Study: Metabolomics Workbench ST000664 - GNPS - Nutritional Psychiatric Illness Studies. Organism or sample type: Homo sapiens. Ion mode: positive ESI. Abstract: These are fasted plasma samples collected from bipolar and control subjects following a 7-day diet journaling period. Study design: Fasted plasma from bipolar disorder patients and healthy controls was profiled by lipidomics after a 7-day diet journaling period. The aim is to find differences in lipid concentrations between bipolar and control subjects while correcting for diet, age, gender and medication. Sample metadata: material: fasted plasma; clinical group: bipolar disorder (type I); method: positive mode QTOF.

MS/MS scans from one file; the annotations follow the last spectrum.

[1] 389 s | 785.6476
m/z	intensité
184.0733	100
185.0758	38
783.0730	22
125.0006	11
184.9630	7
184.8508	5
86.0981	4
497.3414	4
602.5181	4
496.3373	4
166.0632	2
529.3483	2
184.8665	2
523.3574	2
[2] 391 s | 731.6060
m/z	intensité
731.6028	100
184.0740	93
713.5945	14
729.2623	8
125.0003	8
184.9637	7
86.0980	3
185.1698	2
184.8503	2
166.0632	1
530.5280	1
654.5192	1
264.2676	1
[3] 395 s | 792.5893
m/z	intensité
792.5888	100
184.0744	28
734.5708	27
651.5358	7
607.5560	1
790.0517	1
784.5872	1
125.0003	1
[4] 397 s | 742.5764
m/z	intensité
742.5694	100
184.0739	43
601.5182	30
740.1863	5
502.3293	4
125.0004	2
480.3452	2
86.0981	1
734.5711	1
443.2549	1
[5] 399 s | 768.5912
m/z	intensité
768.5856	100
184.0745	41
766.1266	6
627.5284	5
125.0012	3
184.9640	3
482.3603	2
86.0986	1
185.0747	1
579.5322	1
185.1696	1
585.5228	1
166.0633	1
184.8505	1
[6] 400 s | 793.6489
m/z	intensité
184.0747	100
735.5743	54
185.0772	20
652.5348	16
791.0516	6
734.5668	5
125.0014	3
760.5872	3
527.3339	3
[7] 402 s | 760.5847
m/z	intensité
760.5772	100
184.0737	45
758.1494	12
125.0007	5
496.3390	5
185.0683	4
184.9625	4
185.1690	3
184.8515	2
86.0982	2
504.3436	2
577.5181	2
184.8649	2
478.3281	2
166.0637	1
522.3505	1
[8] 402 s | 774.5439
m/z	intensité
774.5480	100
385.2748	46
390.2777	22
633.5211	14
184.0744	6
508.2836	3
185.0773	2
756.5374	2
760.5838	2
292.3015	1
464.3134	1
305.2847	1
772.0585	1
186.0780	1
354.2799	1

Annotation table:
1 (785.6476): SM 40:2;O2, C45H89N2O6P, [M+H]+; sphingomyelin by its class-specific fragments. Sum composition; the individual chains are not resolved.
Annotated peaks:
125.0006 C2H6O4P+
184.0733 C5H15NO4P+
2 (731.6060): [M+H]+ of SM 36:1;O2, C41H83N2O6P (rule-based lipid annotation).
Annotated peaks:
125.0003 C2H6O4P+
184.0740 C5H15NO4P+
713.5945 C41H82N2O5P+ loss of H2O
731.6028 precursor
3 (792.5893): ether phosphatidylcholine; PC O-38:6; C46H82NO7P; [M+H]+. Only the total of carbons and double bonds is known.
Annotated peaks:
184.0744 C5H15NO4P+
792.5888 precursor
4 (742.5764): Level 3: PC O-34:3 | C42H80NO7P | [M+H]+. Sum composition; the individual chains are not resolved.
Annotated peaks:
125.0004 C2H6O4P+
184.0739 C5H15NO4P+
480.3452 C24H51NO6P+
502.3293 C26H49NO6P+
601.5182 C39H69O4+
742.5694 precursor
5 (768.5912): ether phosphatidylcholine; PC O-36:4; C44H82NO7P; [M+H]+. Only the total of carbons and double bonds is known.
Annotated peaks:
125.0012 C2H6O4P+
184.0745 C5H15NO4P+
482.3603 C24H53NO6P+
768.5856 precursor
6 (793.6489): No annotation.
7 (760.5847): Fragments are those of a phosphatidylcholine. Mass fits PC 34:1, C42H82NO8P, as [M+H]+. Sum composition; the individual chains are not resolved.
Annotated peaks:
125.0007 C2H6O4P+
184.0737 C5H15NO4P+
496.3390 C24H51NO7P+
504.3436 C26H51NO6P+
577.5181 C37H69O4+
8 (774.5439): Composition C45H77NO7P+; not identified further. Likely class: Glycerophospholipids.
Annotated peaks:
184.0744 C5H15NO4P+
508.2836 C27H43NO6P+
774.5480 precursor
